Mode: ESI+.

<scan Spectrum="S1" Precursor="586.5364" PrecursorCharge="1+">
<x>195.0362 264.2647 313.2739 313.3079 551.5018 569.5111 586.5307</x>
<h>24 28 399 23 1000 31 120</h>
<label>"" "" "C19H37O3+" "" "C35H67O4+" "" ""</label>
</scan>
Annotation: Level 3: DG 16:0_16:0 | C35H68O5 | [M+NH4]+. The spectrum gives chain length, not branching or attachment site. Retention time: 476 s.

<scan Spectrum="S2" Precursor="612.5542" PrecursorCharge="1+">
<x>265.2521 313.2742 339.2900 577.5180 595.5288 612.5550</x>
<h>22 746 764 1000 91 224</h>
<label>"" "C19H37O3+" "C21H39O3+" "C37H69O4+" "C37H71O5+" "precursor"</label>
</scan>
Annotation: DG 16:0_18:1, C37H70O5, [M+NH4]+; diacylglycerol by its class-specific fragments. Retention time: 476 s.

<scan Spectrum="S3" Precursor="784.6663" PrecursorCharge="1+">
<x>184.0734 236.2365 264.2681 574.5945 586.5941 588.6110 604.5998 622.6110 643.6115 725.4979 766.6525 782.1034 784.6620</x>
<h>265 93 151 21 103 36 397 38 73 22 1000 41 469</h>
<label>"C9H12O4+•" "C16H30N+" "C18H34N+" "" "C40H76NO+" "" "C40H78NO2+" "" "" "" "C46H88NO7+" "" "precursor"</label>
</scan>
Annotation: Ion C46H90NO8+, likely [M+H]+ of C46H89NO8; structure open. Class: Sphingolipids. (p = 0.98). Retention time: 476 s.

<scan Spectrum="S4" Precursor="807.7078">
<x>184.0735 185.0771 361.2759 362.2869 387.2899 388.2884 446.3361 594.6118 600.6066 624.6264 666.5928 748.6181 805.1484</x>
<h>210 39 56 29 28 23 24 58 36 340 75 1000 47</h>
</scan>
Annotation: No confident match or formula. Retention time: 477 s.

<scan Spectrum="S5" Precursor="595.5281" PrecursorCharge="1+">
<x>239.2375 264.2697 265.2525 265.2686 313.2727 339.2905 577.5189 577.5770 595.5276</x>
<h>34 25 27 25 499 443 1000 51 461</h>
<label>"" "" "" "" "C19H37O3+" "C21H39O3+" "C37H69O4+" "" "precursor"</label>
</scan>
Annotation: Tentative composition C37H71O5+. Retention time: 478 s.

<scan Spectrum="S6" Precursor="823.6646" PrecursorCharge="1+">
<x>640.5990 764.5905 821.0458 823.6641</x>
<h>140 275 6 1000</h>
<label>"C41H79NNaO2+" "C43H84NNaO6P+" "" "precursor"</label>
</scan>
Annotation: Ion C46H93N2NaO6P+, likely [M+Na]+ of C46H93N2O6P; structure open. Class: Sphingolipids. (p = 0.99). Retention time: 479 s.

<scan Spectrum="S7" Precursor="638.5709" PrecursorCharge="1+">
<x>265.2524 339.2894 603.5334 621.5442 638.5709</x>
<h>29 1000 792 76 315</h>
<label>"" "C21H39O3+" "C39H71O4+" "C39H73O5+" "precursor"</label>
</scan>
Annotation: DG 18:1_18:1, C39H72O5, [M+NH4]+; diacylglycerol by its class-specific fragments. Chain lengths come from the fragments; sn-positions and double-bond positions are open. Retention time: 481 s.

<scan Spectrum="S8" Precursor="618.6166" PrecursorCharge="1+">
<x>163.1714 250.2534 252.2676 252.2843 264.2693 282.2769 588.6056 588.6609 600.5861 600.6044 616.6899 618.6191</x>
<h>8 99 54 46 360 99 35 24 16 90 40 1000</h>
<label>"" "C17H32N+" "C17H34N+" "" "C18H34N+" "" "C40H78NO+" "" "" "" "" "precursor"</label>
</scan>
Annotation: Ion formula C41H80NO2+; adduct and structure open. Class: Sphingolipids. (p = 1.00). Retention time: 488 s.

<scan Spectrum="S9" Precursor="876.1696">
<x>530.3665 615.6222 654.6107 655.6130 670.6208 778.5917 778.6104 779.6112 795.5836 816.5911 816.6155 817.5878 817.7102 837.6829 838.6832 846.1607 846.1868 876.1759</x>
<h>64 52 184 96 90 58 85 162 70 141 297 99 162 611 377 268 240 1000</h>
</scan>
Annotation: Unknown. Retention time: 494 s.

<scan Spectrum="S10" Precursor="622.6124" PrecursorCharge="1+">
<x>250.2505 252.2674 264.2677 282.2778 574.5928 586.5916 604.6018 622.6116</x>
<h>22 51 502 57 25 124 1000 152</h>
<label>"" "C17H34N+" "C18H34N+" "C18H36NO+" "" "C40H76NO+" "C40H78NO2+" "precursor"</label>
</scan>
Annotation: Lipid: Cer 18:1;O2/22:0 (C40H79NO3, [M+H]+). Retention time: 506 s.

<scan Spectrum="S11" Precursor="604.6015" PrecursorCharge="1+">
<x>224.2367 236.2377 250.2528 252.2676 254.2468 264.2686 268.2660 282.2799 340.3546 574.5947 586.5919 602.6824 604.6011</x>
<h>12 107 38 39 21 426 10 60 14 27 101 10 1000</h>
<label>"" "C16H30N+" "C17H32N+" "C17H34N+" "C16H32NO+" "C18H34N+" "" "C18H36NO+" "" "C39H76NO+" "C40H76NO+" "" "precursor"</label>
</scan>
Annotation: Ion formula C40H78NO2+; adduct and structure open. Class: Sphingolipids. (p = 1.00). Retention time: 508 s.

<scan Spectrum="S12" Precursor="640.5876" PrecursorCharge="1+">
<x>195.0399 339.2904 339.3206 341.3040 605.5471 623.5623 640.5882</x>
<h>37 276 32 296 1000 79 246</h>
<label>"" "C21H39O3+" "" "C21H41O3+" "" "C39H75O5+" "precursor"</label>
</scan>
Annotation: Lipid: DG 18:0_18:1 (C39H74O5, [M+NH4]+). Chain lengths come from the fragments; sn-positions and double-bond positions are open. Retention time: 509 s.

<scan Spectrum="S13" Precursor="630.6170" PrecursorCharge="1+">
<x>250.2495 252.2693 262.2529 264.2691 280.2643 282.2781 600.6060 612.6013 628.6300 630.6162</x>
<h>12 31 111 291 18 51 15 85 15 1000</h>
<label>"" "C17H34N+" "C18H32N+" "C18H34N+" "C18H34NO+" "C18H36NO+" "C41H78NO+" "" "" "precursor"</label>
</scan>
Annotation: Ion formula C42H80NO2+; adduct and structure open. Class: Sphingolipids. (p = 1.00). Retention time: 511 s.

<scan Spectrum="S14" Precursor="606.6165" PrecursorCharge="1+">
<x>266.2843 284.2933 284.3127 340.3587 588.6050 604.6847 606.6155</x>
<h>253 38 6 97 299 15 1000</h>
<label>"C18H36N+" "" "" "C22H46NO+" "C40H78NO+" "" "precursor"</label>
</scan>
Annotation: Ion formula C40H80NO2+; adduct and structure open. Class: Sphingolipids. (p = 1.00). Retention time: 514 s.

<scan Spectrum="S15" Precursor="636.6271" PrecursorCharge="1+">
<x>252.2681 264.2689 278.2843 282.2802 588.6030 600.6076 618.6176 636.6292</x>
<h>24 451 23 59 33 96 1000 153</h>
<label>"" "C18H34N+" "" "C18H36NO+" "" "C41H78NO+" "C41H80NO2+" "precursor"</label>
</scan>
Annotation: Lipid: Cer 18:1;O2/23:0 (C41H81NO3, [M+H]+). Retention time: 518 s.

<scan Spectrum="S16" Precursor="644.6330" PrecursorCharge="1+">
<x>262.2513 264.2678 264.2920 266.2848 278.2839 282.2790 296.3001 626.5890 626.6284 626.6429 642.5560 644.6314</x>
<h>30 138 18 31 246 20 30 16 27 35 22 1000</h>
<label>"" "C18H34N+" "" "C18H36N+" "C19H36N+" "C18H36NO+" "" "" "" "" "" "precursor"</label>
</scan>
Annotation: Ion formula C43H82NO2+; adduct and structure open. Class: Sphingolipids. (p = 0.99). Retention time: 519 s.

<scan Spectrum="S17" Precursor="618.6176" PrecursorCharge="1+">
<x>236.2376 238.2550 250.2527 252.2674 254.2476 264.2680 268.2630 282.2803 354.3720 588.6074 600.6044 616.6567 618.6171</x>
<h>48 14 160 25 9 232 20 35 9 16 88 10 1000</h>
<label>"C16H30N+" "" "C17H32N+" "C17H34N+" "" "C18H34N+" "C17H34NO+" "C18H36NO+" "" "C40H78NO+" "" "" "precursor"</label>
</scan>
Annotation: ceramide; Cer 41:1;O2; C41H81NO3; [M+H-H2O]+. Sum composition; the individual chains are not resolved. Retention time: 524 s.

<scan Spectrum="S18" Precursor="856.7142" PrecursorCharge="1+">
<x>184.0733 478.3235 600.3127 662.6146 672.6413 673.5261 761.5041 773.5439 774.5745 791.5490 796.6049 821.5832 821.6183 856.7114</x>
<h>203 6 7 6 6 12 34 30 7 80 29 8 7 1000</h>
<label>"C5H15NO4P+" "" "" "" "" "" "" "" "" "" "" "" "" "precursor"</label>
</scan>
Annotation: ether phosphatidylcholine; PC O-42:2; C50H98NO7P; [M+H]+. Retention time: 533 s.

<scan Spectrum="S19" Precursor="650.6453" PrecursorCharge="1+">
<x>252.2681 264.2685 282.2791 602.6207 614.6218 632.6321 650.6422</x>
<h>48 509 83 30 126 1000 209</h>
<label>"C17H34N+" "C18H34N+" "C18H36NO+" "" "C42H80NO+" "C42H82NO2+" "precursor"</label>
</scan>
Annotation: [M+H]+ of Cer 18:1;O2/24:0, C42H83NO3 (rule-based lipid annotation). Retention time: 535 s.

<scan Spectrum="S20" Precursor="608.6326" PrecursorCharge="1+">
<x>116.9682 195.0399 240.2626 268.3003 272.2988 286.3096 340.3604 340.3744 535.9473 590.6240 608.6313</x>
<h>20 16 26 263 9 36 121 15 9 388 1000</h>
<label>"" "" "" "C18H38N+" "" "C18H40NO+" "" "" "" "C40H80NO+" "precursor"</label>
</scan>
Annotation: Ion C40H82NO2+, likely [M+H]+ of C40H81NO2; structure open. Class: Fatty Acyls. (p = 0.99). Retention time: 536 s.
Structure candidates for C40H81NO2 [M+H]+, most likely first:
  N-[(2S,3R)-3-hydroxyoctadecan-2-yl]docosanamide, CCCCCCCCCCCCCCCCCCCCCC(=O)NC(C)C(O)CCCCCCCCCCCCCCC, p=0.30
  CCCCCCCCCCCCCCCCCCCCCC(=O)NC(CO)CCCCCCCCCCCCCCCC (in silico), p=0.05
  none of these, p=0.65

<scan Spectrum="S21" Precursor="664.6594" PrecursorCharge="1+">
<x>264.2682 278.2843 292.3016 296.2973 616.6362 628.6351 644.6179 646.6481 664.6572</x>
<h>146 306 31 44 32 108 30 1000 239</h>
<label>"C18H34N+" "C19H36N+" "" "" "" "" "" "C43H84NO2+" "precursor"</label>
</scan>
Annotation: Ion C43H86NO3+, likely [M+H]+ of C43H85NO3; structure open. Class: Sphingolipids. (p = 0.99). Retention time: 543 s.

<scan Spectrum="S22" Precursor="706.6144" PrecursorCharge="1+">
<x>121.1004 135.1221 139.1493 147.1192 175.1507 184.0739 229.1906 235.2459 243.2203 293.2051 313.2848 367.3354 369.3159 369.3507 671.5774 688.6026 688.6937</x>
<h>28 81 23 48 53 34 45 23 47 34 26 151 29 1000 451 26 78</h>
<label>"" "" "" "" "" "" "" "" "" "" "" "C27H43+" "" "C27H45+" "C47H75O2+" "" ""</label>
</scan>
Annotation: Lipid CE 20:4;O (C47H76O3, [M+NH4]+); chains and positions are not fixed. (p = 0.95). Retention time: 554 s.

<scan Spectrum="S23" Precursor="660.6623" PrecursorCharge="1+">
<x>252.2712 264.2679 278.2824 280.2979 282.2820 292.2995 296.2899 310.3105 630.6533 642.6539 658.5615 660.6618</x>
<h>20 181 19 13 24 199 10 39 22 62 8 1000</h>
<label>"" "C18H34N+" "" "" "" "C20H38N+" "" "C20H40NO+" "C43H84NO+" "C44H84NO+" "" "precursor"</label>
</scan>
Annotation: Ion formula C44H86NO2+; adduct and structure open. Class: Sphingolipids. (p = 0.97). Retention time: 556 s.

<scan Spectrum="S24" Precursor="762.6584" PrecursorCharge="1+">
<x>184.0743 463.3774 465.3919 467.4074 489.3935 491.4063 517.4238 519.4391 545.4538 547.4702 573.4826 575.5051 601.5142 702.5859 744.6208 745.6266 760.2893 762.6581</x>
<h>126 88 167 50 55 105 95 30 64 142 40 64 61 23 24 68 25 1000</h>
<label>"" "C29H51O4+" "C29H53O4+" "C29H55O4+" "C31H53O4+" "" "C33H57O4+" "C33H59O4+" "C35H61O4+" "C35H63O4+" "" "C37H67O4+" "" "" "" "" "" "precursor"</label>
</scan>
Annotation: Level 3: TG 44:3 | C47H84O6 | [M+NH4]+. Only the total of carbons and double bonds is known. Retention time: 559 s.

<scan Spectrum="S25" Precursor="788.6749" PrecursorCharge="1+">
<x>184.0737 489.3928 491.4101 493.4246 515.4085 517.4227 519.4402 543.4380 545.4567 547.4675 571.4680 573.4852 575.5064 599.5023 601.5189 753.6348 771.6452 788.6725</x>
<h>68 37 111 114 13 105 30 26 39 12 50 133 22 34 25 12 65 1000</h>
<label>"" "C31H53O4+" "C31H55O4+" "C31H57O4+" "C33H55O4+" "C33H57O4+" "C33H59O4+" "" "C35H61O4+" "" "" "C37H65O4+" "C37H67O4+" "C39H67O4+" "C39H69O4+" "" "" "precursor"</label>
</scan>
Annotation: Lipid: TG 46:4 (C49H86O6, [M+NH4]+). Sum composition; the individual chains are not resolved. Retention time: 563 s.

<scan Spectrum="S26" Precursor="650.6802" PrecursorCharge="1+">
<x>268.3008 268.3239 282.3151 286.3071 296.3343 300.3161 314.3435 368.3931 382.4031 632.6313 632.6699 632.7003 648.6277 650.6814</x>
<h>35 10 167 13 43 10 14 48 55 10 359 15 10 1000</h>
<label>"C18H38N+" "" "C19H40N+" "" "" "" "" "" "C25H52NO+" "" "C43H86NO+" "" "" "precursor"</label>
</scan>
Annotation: Ion C43H88NO2+, likely [M+H]+ of C43H87NO2; structure open. Class: Sphingolipids. (p = 0.92). Retention time: 566 s.
Structure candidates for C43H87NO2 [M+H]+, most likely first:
  CCCCCCCCCCCCCCCCCCCCCCCC(=O)NC(CC)C(O)CCCCCCCCCCCCCCC (in silico), p=0.08
  CCCCCCCCCCCCCCCCCCCCCCCC(=O)NC(C)C(O)CCCCCCCCCCCCCCCC (in silico), p=0.07
  none of these, p=0.85

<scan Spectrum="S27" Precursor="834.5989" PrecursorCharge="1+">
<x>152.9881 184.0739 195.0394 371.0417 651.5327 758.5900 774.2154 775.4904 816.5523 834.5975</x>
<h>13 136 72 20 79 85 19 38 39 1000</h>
<label>"" "C5H15NO4P+" "" "" "" "" "" "" "" "precursor"</label>
</scan>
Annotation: PC 40:6, C48H84NO8P, [M+H]+; phosphatidylcholine by its class-specific fragments. Retention time: 567 s.

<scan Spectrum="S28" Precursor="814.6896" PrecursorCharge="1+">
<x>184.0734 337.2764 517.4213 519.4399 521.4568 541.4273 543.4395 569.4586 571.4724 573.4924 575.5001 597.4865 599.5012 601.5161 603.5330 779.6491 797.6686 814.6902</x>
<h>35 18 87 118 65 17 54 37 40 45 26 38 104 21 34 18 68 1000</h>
<label>"" "C24H35N+•" "" "C33H59O4+" "C33H61O4+" "C35H57O4+" "C35H59O4+" "C37H61O4+" "C37H63O4+" "" "" "C39H65O4+" "C39H67O4+" "C39H69O4+" "C39H71O4+" "" "C51H89O6+" "precursor"</label>
</scan>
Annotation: Level 3: TG 48:5 | C51H88O6 | [M+NH4]+. Retention time: 569 s.

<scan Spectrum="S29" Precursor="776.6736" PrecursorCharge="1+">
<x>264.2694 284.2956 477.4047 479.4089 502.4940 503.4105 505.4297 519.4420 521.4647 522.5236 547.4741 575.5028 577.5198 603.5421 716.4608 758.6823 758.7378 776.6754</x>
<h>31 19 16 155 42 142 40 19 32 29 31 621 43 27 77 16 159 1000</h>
<label>"C18H34N+" "" "" "C30H55O4+" "" "C32H55O4+" "" "" "" "C34H68NO2+" "C35H63O4+" "C37H67O4+" "C37H69O4+" "" "" "" "" "precursor"</label>
</scan>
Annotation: Lipid: TG 45:3 (C48H86O6, [M+NH4]+). Retention time: 573 s.

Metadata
Species named by the depositors: Homo sapiens/Rattus norvegicus
Method: QTOF positive mode
Dataset: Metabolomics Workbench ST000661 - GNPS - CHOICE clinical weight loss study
